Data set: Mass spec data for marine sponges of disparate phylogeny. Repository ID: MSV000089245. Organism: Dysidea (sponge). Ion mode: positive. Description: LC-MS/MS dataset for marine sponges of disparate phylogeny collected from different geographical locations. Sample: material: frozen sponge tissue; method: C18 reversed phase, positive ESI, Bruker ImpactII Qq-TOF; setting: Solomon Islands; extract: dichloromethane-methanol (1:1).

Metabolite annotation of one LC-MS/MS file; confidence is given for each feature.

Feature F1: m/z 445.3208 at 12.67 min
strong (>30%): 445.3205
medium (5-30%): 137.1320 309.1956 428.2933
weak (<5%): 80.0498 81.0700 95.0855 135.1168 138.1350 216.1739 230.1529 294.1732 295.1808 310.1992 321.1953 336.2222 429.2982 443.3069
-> Ion formula C30H41N2O+; adduct and structure open.
Peaks: 80.0498 C5H6N+; 81.0700 C6H9+; 95.0855 C7H11+; 137.1320 C10H17+; 216.1739 C15H22N+; 295.1808 C19H23N2O+; 309.1956 C20H25N2O+; 321.1953 C21H25N2O+; 428.2933 C30H38NO+; 445.3205 C30H41N2O+ precursor

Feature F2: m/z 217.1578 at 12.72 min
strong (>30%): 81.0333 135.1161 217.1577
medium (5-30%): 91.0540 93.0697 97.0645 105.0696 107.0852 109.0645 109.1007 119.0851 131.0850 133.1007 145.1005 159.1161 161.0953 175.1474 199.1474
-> Ion formula C15H21O+; adduct and structure open.
Peaks: 81.0333 C5H5O+; 91.0540 C7H7+; 93.0697 C7H9+; 97.0645 C6H9O+; 105.0696 C8H9+; 107.0852 C8H11+; 109.0645 C7H9O+; 109.1007 C8H13+; 119.0851 C9H11+; 131.0850 C10H11+; 133.1007 C10H13+; 145.1005 C11H13+; 159.1161 C12H15+; 161.0953 C11H13O+; 175.1474 C13H19+; 199.1474 C15H19+; 217.1577 C15H21O+ precursor

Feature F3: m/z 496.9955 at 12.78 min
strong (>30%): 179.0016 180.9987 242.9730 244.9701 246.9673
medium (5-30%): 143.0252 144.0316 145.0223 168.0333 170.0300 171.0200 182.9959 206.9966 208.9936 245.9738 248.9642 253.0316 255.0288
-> No annotation.

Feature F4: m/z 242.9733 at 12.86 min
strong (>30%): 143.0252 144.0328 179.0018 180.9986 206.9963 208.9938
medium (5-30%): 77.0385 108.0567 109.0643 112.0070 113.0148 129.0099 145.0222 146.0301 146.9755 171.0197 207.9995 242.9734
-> Ion C8H10Cl3O2+, likely [M+H]+ of C8H9Cl3O2; structure open.
Peaks: 77.0385 C6H5+; 108.0567 C7H8O+•; 109.0643 C7H9O+; 113.0148 C6H6Cl+; 129.0099 C6H6ClO+; 143.0252 C7H8ClO+; 146.9755 C6H5Cl2+; 179.0018 C7H9Cl2O+; 242.9734 C8H10Cl3O2+ precursor

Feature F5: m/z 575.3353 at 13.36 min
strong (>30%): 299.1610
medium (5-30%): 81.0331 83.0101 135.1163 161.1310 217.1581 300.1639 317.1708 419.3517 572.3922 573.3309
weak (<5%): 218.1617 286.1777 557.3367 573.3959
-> Ion formula C34H48NaO6+; adduct and structure open.
Peaks: 81.0331 C5H5O+; 83.0101 C2H4NaO2+; 217.1581 C15H21O+; 299.1610 C17H24NaO3+

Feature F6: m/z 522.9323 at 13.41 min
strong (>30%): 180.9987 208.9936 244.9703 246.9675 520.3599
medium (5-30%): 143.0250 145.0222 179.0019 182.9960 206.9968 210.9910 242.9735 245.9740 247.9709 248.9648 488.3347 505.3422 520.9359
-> Unassigned.

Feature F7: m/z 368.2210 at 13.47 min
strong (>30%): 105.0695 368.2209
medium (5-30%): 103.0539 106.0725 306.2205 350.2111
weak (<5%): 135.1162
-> Ion formula C23H30NO3+; adduct and structure open. Likely class: Prenol lipids.
Peaks: 103.0539 C8H7+; 105.0695 C8H9+; 306.2205 C22H28N+; 350.2111 C23H28NO2+; 368.2209 C23H30NO3+ precursor

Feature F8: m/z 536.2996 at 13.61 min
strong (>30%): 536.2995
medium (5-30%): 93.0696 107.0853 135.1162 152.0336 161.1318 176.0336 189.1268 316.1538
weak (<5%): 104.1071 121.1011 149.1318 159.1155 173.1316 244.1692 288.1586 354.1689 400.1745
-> Tentative composition C32H42NO6+.
Peaks: 93.0696 C7H9+; 104.1071 C5H14NO+; 107.0853 C8H11+; 149.1318 C11H17+; 152.0336 C7H6NO3+; 161.1318 C12H17+; 173.1316 C13H17+; 176.0336 C9H6NO3+; 189.1268 C13H17O+; 244.1692 C16H22NO+; 288.1586 C17H22NO3+; 316.1538 C18H22NO4+; 354.1689 C21H24NO4+; 400.1745 C22H26NO6+; 536.2995 C32H42NO6+ precursor
